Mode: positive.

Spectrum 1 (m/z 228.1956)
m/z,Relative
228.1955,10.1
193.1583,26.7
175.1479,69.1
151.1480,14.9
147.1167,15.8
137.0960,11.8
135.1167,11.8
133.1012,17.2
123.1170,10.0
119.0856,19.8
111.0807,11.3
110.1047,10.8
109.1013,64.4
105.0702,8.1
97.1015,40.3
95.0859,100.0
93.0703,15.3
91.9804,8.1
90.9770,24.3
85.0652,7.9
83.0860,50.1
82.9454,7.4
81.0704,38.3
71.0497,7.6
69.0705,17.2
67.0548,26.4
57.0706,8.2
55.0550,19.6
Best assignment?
Ion formula C13H26NO2+; adduct and structure open. Likely class: Fatty Acyls. Confidence 1.00. Eluted at 3.9 min.
Peaks:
  55.0550 C4H7+ loss of C9H19NO2
  57.0706 C4H9+ loss of C9H17NO2
  67.0548 C5H7+ loss of C8H19NO2
  69.0705 C5H9+ loss of C8H17NO2
  71.0497 C4H7O+ loss of C9H19NO
  81.0704 C6H9+ loss of C7H17NO2
  83.0860 C6H11+ loss of C7H15NO2
  85.0652 C5H9O+ loss of C8H17NO
  93.0703 C7H9+ loss of C6H17NO2
  95.0859 C7H11+ loss of C6H15NO2
  97.1015 C7H13+ loss of C6H13NO2
  105.0702 C8H9+ loss of C5H17NO2
  109.1013 C8H13+ loss of C5H13NO2
  111.0807 C7H11O+ loss of C6H15NO
  119.0856 C9H11+ loss of C4H15NO2
  123.1170 C9H15+ loss of C4H11NO2
  133.1012 C10H13+ loss of C3H13NO2
  135.1167 C10H15+ loss of C3H11NO2
  147.1167 C11H15+ loss of C2H11NO2
  151.1480 C11H19+ loss of C2H7NO2
  175.1479 C13H19+ loss of 2 H2O + NH3
  193.1583 C13H21O+ loss of H2O + NH3
  228.1955 precursor

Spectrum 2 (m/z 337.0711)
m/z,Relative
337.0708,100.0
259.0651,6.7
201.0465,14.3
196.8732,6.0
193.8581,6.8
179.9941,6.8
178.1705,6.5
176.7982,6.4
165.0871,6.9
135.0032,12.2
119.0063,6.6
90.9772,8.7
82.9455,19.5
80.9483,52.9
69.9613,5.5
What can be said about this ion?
Not annotated. Eluted at 4.1 min.

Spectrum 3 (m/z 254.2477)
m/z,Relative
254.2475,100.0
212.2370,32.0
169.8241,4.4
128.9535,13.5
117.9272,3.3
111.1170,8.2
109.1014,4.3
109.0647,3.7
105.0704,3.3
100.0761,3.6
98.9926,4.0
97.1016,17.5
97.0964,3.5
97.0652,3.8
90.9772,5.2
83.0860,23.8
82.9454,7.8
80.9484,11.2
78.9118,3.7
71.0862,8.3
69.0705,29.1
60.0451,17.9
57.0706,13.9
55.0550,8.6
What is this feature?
Ion formula C16H32NO+; adduct and structure open. Confidence 1.00. Eluted at 4.4 min.
Candidates, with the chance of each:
  N-[(Z)-tetradec-9-enyl]acetamide, CCCCC=CCCCCCCCCNC(C)=O as [M+H]+: 0.12
  N-(3-hydroxytetradecan-2-yl)acetamide, CCCCCCCCCCCC(O)C(C)NC(C)=O as [M+H-H2O]+: 0.07
  not listed: 0.81
Peaks:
  55.0550 C4H7+ loss of C12H25NO
  57.0706 C4H9+ loss of C12H23NO
  60.0451 C2H6NO+ loss of C14H26
  69.0705 C5H9+ loss of C11H23NO
  71.0862 C5H11+ loss of C11H21NO
  83.0860 C6H11+ loss of C10H21NO
  97.0652 C6H9O+ loss of C10H23N
  97.1016 C7H13+ loss of C9H19NO
  100.0761 C5H10NO+ loss of C11H22
  105.0704 C8H9+ loss of C8H23NO
  109.0647 C7H9O+ loss of C9H23N
  109.1014 C8H13+ loss of C8H19NO
  111.1170 C8H15+ loss of C8H17NO
  212.2370 C14H30N+ loss of C2H2O
  254.2475 precursor

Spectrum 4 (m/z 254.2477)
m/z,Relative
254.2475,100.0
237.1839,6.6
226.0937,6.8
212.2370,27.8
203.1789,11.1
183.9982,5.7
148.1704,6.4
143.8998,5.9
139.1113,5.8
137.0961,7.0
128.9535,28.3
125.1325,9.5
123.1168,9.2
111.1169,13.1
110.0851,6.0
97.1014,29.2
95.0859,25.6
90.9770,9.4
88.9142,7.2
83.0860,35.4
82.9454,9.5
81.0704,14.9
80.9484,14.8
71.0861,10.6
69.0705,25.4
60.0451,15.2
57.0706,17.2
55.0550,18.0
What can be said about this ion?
Ion formula C16H32NO+; adduct and structure open. Confidence 1.00. Eluted at 4.8 min.
Candidates, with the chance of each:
  N-[(Z)-tetradec-9-enyl]acetamide, CCCCC=CCCCCCCCCNC(C)=O as [M+H]+: 0.12
  N-(3-hydroxytetradecan-2-yl)acetamide, CCCCCCCCCCCC(O)C(C)NC(C)=O as [M+H-H2O]+: 0.07
  not listed: 0.81
Peaks:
  55.0550 C4H7+ loss of C12H25NO
  57.0706 C4H9+ loss of C12H23NO
  60.0451 C2H6NO+ loss of C14H26
  69.0705 C5H9+ loss of C11H23NO
  71.0861 C5H11+ loss of C11H21NO
  81.0704 C6H9+ loss of C10H23NO
  83.0860 C6H11+ loss of C10H21NO
  95.0859 C7H11+ loss of C9H21NO
  97.1014 C7H13+ loss of C9H19NO
  111.1169 C8H15+ loss of C8H17NO
  123.1168 C9H15+ loss of C7H17NO
  125.1325 C9H17+ loss of C7H15NO
  137.0961 C9H13O+ loss of C7H19N
  139.1113 C9H15O+ loss of C7H17N
  212.2370 C14H30N+ loss of C2H2O
  254.2475 precursor

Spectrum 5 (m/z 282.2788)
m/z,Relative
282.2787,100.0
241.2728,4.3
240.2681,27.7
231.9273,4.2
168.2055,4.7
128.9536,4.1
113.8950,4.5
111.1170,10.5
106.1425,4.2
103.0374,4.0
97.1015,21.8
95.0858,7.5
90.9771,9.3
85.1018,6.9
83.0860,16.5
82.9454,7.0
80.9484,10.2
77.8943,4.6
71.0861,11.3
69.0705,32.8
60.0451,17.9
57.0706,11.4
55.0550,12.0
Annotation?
Ion formula C18H36NO+; adduct and structure open. Confidence 1.00. Eluted at 5.2 min.
Candidates, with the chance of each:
  N-[(E)-hexadec-2-enyl]acetamide, CCCCCCCCCCCCCC=CCNC(C)=O as [M+H]+: 0.44
  N-[(2S,3R)-3-hydroxyhexadecan-2-yl]acetamide, CCCCCCCCCCCCCC(O)C(C)NC(C)=O as [M+H-H2O]+: 0.08
  not listed: 0.48
Peaks:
  55.0550 C4H7+
  57.0706 C4H9+
  60.0451 C2H6NO+
  69.0705 C5H9+
  71.0861 C5H11+
  83.0860 C6H11+ loss of C12H25NO
  85.1018 C6H13+ loss of C12H23NO
  95.0858 C7H11+ loss of C11H25NO
  97.1015 C7H13+ loss of C11H23NO
  111.1170 C8H15+ loss of C10H21NO
  240.2681 C16H34N+ loss of C2H2O
  282.2787 precursor

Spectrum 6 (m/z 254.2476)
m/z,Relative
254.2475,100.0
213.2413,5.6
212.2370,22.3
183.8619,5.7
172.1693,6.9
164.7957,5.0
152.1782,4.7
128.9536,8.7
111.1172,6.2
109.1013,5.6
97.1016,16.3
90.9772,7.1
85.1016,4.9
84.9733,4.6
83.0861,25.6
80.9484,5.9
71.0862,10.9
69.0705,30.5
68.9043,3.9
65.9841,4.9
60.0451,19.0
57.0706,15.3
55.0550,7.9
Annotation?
Ion formula C16H32NO+; adduct and structure open. Confidence 1.00. Eluted at 5.8 min.
Candidates, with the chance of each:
  N-[(Z)-tetradec-9-enyl]acetamide, CCCCC=CCCCCCCCCNC(C)=O as [M+H]+: 0.12
  N-(3-hydroxytetradecan-2-yl)acetamide, CCCCCCCCCCCC(O)C(C)NC(C)=O as [M+H-H2O]+: 0.07
  not listed: 0.81
Peaks:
  55.0550 C4H7+ loss of C12H25NO
  57.0706 C4H9+ loss of C12H23NO
  60.0451 C2H6NO+ loss of C14H26
  69.0705 C5H9+ loss of C11H23NO
  71.0862 C5H11+ loss of C11H21NO
  83.0861 C6H11+ loss of C10H21NO
  85.1016 C6H13+ loss of C10H19NO
  97.1016 C7H13+ loss of C9H19NO
  109.1013 C8H13+ loss of C8H19NO
  111.1172 C8H15+ loss of C8H17NO
  172.1693 C10H22NO+ loss of C6H10
  212.2370 C14H30N+ loss of C2H2O
  254.2475 precursor

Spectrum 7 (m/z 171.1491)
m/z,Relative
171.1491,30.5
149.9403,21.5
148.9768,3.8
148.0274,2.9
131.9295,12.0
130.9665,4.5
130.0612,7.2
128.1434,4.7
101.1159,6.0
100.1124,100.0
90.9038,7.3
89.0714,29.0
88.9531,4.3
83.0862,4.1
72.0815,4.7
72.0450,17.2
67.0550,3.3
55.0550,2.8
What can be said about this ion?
C9H19N2O+; most likely C9H18N2O as [M+H]+. No structure assigned. Confidence 0.90. Eluted at 5.8 min.
Candidates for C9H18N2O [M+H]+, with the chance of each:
  2-amino-N-cyclohexylpropanamide, CC(N)C(=O)NC1CCCCC1: 0.21
  not listed: 0.79
Peaks:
  72.0450 C3H6NO+ loss of C6H13N
  72.0815 C4H10N+ loss of C5H9NO
  83.0862 C6H11+ loss of C3H8N2O
  89.0714 C3H9N2O+ loss of C6H10
  100.1124 C6H14N+ loss of C3H5NO
  128.1434 C8H18N+ loss of HNCO
  171.1491 precursor

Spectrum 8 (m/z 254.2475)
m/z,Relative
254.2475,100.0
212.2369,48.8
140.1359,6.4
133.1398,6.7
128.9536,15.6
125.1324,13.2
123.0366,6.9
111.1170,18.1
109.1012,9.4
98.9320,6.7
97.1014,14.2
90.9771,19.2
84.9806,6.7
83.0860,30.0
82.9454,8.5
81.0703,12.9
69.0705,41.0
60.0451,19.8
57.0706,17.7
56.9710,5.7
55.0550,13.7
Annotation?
Ion formula C16H32NO+; adduct and structure open. Confidence 1.00. Eluted at 6.1 min.
Candidates, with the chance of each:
  N-[(Z)-tetradec-9-enyl]acetamide, CCCCC=CCCCCCCCCNC(C)=O as [M+H]+: 0.12
  N-(3-hydroxytetradecan-2-yl)acetamide, CCCCCCCCCCCC(O)C(C)NC(C)=O as [M+H-H2O]+: 0.07
  not listed: 0.81
Peaks:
  55.0550 C4H7+ loss of C12H25NO
  57.0706 C4H9+ loss of C12H23NO
  60.0451 C2H6NO+ loss of C14H26
  69.0705 C5H9+ loss of C11H23NO
  81.0703 C6H9+ loss of C10H23NO
  83.0860 C6H11+ loss of C10H21NO
  97.1014 C7H13+ loss of C9H19NO
  109.1012 C8H13+ loss of C8H19NO
  111.1170 C8H15+ loss of C8H17NO
  125.1324 C9H17+ loss of C7H15NO
  212.2369 C14H30N+ loss of C2H2O
  254.2475 precursor

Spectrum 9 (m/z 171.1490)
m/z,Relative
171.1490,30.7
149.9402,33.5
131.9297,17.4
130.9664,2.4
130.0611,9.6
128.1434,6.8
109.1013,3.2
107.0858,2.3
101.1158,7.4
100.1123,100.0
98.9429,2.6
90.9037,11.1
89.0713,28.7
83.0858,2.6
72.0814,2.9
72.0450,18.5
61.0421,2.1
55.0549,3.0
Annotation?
C9H19N2O+; most likely C9H18N2O as [M+H]+. No structure assigned. Confidence 0.90. Eluted at 6.2 min.
Candidates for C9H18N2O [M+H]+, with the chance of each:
  2-amino-N-cyclohexylpropanamide, CC(N)C(=O)NC1CCCCC1: 0.21
  not listed: 0.79
Peaks:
  72.0450 C3H6NO+ loss of C6H13N
  89.0713 C3H9N2O+ loss of C6H10
  100.1123 C6H14N+ loss of C3H5NO
  128.1434 C8H18N+ loss of HNCO
  171.1490 precursor

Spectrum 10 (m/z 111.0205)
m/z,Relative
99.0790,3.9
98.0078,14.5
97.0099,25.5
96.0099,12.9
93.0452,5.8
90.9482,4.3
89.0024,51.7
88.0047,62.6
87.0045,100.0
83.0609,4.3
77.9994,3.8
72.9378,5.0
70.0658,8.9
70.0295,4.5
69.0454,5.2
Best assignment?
No confident match or formula. Eluted at 6.5 min.

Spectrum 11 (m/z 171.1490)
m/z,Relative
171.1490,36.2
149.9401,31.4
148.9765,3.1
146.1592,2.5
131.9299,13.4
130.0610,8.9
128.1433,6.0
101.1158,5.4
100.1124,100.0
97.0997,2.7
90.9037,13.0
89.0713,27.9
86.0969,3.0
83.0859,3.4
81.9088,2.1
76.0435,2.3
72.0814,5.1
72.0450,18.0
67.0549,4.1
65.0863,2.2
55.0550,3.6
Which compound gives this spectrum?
C9H19N2O+; most likely C9H18N2O as [M+H]+. No structure assigned. Confidence 0.90. Eluted at 6.5 min.
Candidates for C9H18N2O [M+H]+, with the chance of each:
  2-amino-N-cyclohexylpropanamide, CC(N)C(=O)NC1CCCCC1: 0.21
  not listed: 0.79
Peaks:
  67.0549 C5H7+ loss of C4H12N2O
  72.0450 C3H6NO+ loss of C6H13N
  72.0814 C4H10N+ loss of C5H9NO
  89.0713 C3H9N2O+ loss of C6H10
  100.1124 C6H14N+ loss of C3H5NO
  128.1433 C8H18N+ loss of HNCO
  171.1490 precursor

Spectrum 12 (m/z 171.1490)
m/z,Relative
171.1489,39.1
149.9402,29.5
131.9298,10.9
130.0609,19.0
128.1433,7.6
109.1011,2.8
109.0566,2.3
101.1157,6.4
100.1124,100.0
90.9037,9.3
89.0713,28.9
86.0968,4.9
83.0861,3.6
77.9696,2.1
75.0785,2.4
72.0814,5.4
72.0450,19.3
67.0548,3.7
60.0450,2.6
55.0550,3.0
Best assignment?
C9H19N2O+; most likely C9H18N2O as [M+H]+. No structure assigned. Confidence 0.90. Eluted at 6.7 min.
Candidates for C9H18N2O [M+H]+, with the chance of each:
  2-amino-N-cyclohexylpropanamide, CC(N)C(=O)NC1CCCCC1: 0.21
  not listed: 0.79
Peaks:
  72.0450 C3H6NO+ loss of C6H13N
  72.0814 C4H10N+ loss of C5H9NO
  86.0968 C5H12N+ loss of C4H7NO
  89.0713 C3H9N2O+ loss of C6H10
  100.1124 C6H14N+ loss of C3H5NO
  128.1433 C8H18N+ loss of HNCO
  171.1489 precursor

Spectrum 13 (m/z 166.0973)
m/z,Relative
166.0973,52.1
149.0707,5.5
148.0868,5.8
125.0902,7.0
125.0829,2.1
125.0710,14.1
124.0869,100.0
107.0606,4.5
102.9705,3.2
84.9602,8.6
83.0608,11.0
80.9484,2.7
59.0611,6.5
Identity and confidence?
C8H12N3O+; most likely C8H11N3O as [M+H]+. No structure assigned. Confidence 0.86. Eluted at 6.9 min.
Candidates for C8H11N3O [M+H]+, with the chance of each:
  N-(2,4-diaminophenyl)acetamide, CC(=O)Nc1ccc(N)cc1N: 0.08
  CC(=O)Nc1cnc(C)nc1C (in silico): 0.05
  N-(2,5-dimethylpyrimidin-4-yl)acetamide, CC(=O)Nc1nc(C)ncc1C (in silico): 0.03
  not listed: 0.84
Peaks:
  59.0611 C2H7N2+ loss of C6H5NO
  83.0608 C4H7N2+ loss of C4H5NO
  107.0606 C6H7N2+ loss of C2H5NO
  124.0869 C6H10N3+ loss of C2H2O
  125.0710 C6H9N2O+ loss of C2H3N
  148.0868 C8H10N3+ loss of H2O
  149.0707 C8H9N2O+ loss of NH3
  166.0973 precursor

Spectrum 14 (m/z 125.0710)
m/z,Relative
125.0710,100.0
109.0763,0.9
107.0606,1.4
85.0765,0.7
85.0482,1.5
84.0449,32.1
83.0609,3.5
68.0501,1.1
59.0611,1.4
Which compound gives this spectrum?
Ion formula C6H9N2O+; adduct and structure open. Confidence 1.00. Eluted at 7.0 min.
Peaks:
  59.0611 C2H7N2+ loss of C4H2O
  83.0609 C4H7N2+ loss of C2H2O
  84.0449 C4H6NO+ loss of C2H3N
  107.0606 C6H7N2+ loss of H2O
  125.0710 precursor

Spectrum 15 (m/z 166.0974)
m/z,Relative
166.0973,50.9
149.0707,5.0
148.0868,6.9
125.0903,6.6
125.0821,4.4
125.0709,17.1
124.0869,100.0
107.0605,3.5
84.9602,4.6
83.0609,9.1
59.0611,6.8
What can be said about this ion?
C8H12N3O+; most likely C8H11N3O as [M+H]+. No structure assigned. Confidence 0.88. Eluted at 7.1 min.
Candidates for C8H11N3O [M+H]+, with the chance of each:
  N-(2,5-dimethylpyrimidin-4-yl)acetamide, CC(=O)Nc1nc(C)ncc1C (in silico): 0.09
  CC(=O)Nc1cnc(C)nc1C (in silico): 0.04
  CC(=O)Nc1nc(C)cnc1C (in silico): 0.04
  not listed: 0.83
Peaks:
  59.0611 C2H7N2+ loss of C6H5NO
  83.0609 C4H7N2+ loss of C4H5NO
  124.0869 C6H10N3+ loss of C2H2O
  125.0709 C6H9N2O+ loss of C2H3N
  148.0868 C8H10N3+ loss of H2O
  149.0707 C8H9N2O+ loss of NH3
  166.0973 precursor

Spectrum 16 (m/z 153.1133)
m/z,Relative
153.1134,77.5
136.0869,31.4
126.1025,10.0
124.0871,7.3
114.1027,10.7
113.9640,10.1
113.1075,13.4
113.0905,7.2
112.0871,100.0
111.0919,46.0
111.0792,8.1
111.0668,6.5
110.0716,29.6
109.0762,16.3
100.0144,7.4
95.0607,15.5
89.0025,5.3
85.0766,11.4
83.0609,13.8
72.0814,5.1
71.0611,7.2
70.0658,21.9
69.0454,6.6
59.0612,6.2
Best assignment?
Ion formula C7H13N4+; adduct and structure open. Confidence 1.00. Eluted at 7.1 min.
Peaks:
  59.0612 C2H7N2+ loss of C5H6N2
  69.0454 C3H5N2+ loss of C4H8N2
  70.0658 C4H8N+ loss of C3H5N3
  71.0611 C3H7N2+ loss of C4H6N2
  72.0814 C4H10N+ loss of C3H3N3
  83.0609 C4H7N2+ loss of C3H6N2
  85.0766 C4H9N2+ loss of C3H4N2
  95.0607 C5H7N2+ loss of C2H6N2
  109.0762 C6H9N2+ loss of CH4N2
  110.0716 C5H8N3+ loss of C2H5N
  111.0668 C4H7N4+ loss of C3H6
  111.0919 C6H11N2+ loss of CH2N2
  112.0871 C5H10N3+ loss of C2H3N
  113.1075 C6H13N2+ loss of CN2
  114.1027 C5H12N3+ loss of C2HN
  124.0871 C6H10N3+ loss of CH3N
  126.1025 C6H12N3+ loss of HCN
  136.0869 C7H10N3+ loss of NH3
  153.1134 precursor

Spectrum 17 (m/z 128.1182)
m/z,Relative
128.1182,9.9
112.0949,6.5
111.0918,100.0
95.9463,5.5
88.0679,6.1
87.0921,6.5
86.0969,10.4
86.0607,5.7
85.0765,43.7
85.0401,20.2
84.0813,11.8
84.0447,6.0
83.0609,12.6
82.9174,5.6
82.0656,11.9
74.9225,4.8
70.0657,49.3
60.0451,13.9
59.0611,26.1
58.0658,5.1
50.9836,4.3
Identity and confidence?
Ion formula C6H14N3+; adduct and structure open. Confidence 1.00. Eluted at 7.1 min.
Candidates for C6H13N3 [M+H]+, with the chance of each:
  2-(2-methyl-4,5-dihydroimidazol-1-yl)ethanamine, CC1=NCCN1CCN: 0.10
  not listed: 0.90
Peaks:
  58.0658 C3H8N+ loss of C3H6N2
  59.0611 C2H7N2+ loss of C4H7N
  70.0657 C4H8N+ loss of C2H6N2
  82.0656 C5H8N+ loss of CH6N2
  83.0609 C4H7N2+ loss of C2H7N
  84.0813 C5H10N+ loss of CH4N2
  85.0765 C4H9N2+ loss of C2H5N
  86.0969 C5H12N+ loss of CH2N2
  87.0921 C4H11N2+ loss of C2H3N
  111.0918 C6H11N2+ loss of NH3
  128.1182 precursor

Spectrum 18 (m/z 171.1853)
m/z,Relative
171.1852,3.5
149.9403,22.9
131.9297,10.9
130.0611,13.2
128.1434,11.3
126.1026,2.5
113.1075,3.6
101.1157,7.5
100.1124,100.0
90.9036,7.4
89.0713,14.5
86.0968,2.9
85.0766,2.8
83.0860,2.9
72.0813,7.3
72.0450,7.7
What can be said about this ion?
C10H23N2+; most likely C10H22N2 as [M+H]+. No structure assigned. Confidence 0.90. Eluted at 7.2 min.
Peaks:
  72.0813 C4H10N+ loss of C6H13N
  100.1124 C6H14N+ loss of C4H9N
  128.1434 C8H18N+ loss of C2H5N
  171.1852 precursor

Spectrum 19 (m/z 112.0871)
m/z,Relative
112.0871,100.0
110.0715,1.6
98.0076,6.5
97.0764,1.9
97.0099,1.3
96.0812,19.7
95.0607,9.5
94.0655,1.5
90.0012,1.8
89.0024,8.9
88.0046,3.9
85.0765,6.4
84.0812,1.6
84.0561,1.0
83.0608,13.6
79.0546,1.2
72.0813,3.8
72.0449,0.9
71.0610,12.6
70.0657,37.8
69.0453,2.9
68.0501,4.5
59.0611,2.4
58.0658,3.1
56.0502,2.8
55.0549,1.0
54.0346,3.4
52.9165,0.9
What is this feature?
Ion formula C5H10N3+; adduct and structure open. Confidence 1.00. Eluted at 7.2 min.
Peaks:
  54.0346 C3H4N+ loss of C2H6N2
  56.0502 C3H6N+ loss of C2H4N2
  58.0658 C3H8N+ loss of C2H2N2
  59.0611 C2H7N2+ loss of C3H3N
  68.0501 C4H6N+ loss of CH4N2
  69.0453 C3H5N2+ loss of C2H5N
  70.0657 C4H8N+ loss of CH2N2
  71.0610 C3H7N2+ loss of C2H3N
  72.0813 C4H10N+ loss of CN2
  83.0608 C4H7N2+ loss of CH3N
  85.0765 C4H9N2+ loss of HCN
  95.0607 C5H7N2+ loss of NH3
  112.0871 precursor

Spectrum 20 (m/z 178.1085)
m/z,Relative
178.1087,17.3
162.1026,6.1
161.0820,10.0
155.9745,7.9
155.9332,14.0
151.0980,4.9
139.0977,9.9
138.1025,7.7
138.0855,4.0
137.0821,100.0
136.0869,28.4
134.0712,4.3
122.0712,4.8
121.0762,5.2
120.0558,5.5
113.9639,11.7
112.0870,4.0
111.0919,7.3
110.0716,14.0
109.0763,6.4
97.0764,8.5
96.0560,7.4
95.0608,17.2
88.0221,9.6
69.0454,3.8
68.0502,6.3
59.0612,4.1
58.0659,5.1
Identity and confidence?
Ion formula C8H12N5+; adduct and structure open. Confidence 1.00. Eluted at 7.3 min.
Peaks:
  58.0659 C3H8N+ loss of C5H4N4
  59.0612 C2H7N2+ loss of C6H5N3
  68.0502 C4H6N+ loss of C4H6N4
  95.0608 C5H7N2+ loss of C3H5N3
  96.0560 C4H6N3+ loss of C4H6N2
  97.0764 C5H9N2+ loss of C3H3N3
  109.0763 C6H9N2+ loss of C2H3N3
  110.0716 C5H8N3+ loss of C3H4N2
  111.0919 C6H11N2+ loss of C2HN3
  120.0558 C6H6N3+ loss of C2H6N2
  121.0762 C7H9N2+ loss of CH3N3
  122.0712 C6H8N3+ loss of C2H4N2
  134.0712 C7H8N3+ loss of CH4N2
  136.0869 C7H10N3+ loss of CH2N2
  137.0821 C6H9N4+ loss of C2H3N
  138.1025 C7H12N3+ loss of CN2
  139.0977 C6H11N4+ loss of C2HN
  151.0980 C7H11N4+ loss of HCN
  161.0820 C8H9N4+ loss of NH3
  178.1087 precursor

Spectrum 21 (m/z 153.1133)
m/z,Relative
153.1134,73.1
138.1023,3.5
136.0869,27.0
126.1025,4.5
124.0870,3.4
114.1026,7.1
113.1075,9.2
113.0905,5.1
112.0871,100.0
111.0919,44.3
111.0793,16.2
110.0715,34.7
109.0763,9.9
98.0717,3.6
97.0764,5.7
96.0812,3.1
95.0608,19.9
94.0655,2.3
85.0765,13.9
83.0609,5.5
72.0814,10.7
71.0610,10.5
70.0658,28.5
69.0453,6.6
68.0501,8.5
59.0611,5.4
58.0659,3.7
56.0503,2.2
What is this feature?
Ion formula C7H13N4+; adduct and structure open. Confidence 0.98. Eluted at 7.3 min.
Peaks:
  59.0611 C2H7N2+ loss of C5H6N2
  68.0501 C4H6N+ loss of C3H7N3
  69.0453 C3H5N2+ loss of C4H8N2
  70.0658 C4H8N+ loss of C3H5N3
  71.0610 C3H7N2+ loss of C4H6N2
  72.0814 C4H10N+ loss of C3H3N3
  83.0609 C4H7N2+ loss of C3H6N2
  85.0765 C4H9N2+ loss of C3H4N2
  95.0608 C5H7N2+ loss of C2H6N2
  97.0764 C5H9N2+ loss of C2H4N2
  109.0763 C6H9N2+ loss of CH4N2
  110.0715 C5H8N3+ loss of C2H5N
  111.0919 C6H11N2+ loss of CH2N2
  112.0871 C5H10N3+ loss of C2H3N
  113.1075 C6H13N2+ loss of CN2
  114.1026 C5H12N3+ loss of C2HN
  126.1025 C6H12N3+ loss of HCN
  136.0869 C7H10N3+ loss of NH3
  153.1134 precursor

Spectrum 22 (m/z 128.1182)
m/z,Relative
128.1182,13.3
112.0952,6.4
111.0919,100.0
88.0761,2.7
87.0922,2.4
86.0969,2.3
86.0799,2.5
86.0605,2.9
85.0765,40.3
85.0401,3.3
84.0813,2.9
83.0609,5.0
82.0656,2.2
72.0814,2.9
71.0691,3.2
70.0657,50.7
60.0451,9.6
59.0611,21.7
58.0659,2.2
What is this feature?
Ion formula C6H14N3+; adduct and structure open. Confidence 1.00. Eluted at 7.3 min.
Candidates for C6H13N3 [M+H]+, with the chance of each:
  2-(2-methyl-4,5-dihydroimidazol-1-yl)ethanamine, CC1=NCCN1CCN: 0.10
  not listed: 0.90
Peaks:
  59.0611 C2H7N2+ loss of C4H7N
  70.0657 C4H8N+ loss of C2H6N2
  83.0609 C4H7N2+ loss of C2H7N
  85.0765 C4H9N2+ loss of C2H5N
  111.0919 C6H11N2+ loss of NH3
  128.1182 precursor

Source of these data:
Organism: Homo sapiens
MS platform: Q Exactive
Material: blood plasma
Dataset: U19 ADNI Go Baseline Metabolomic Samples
Tags: plasma
MassIVE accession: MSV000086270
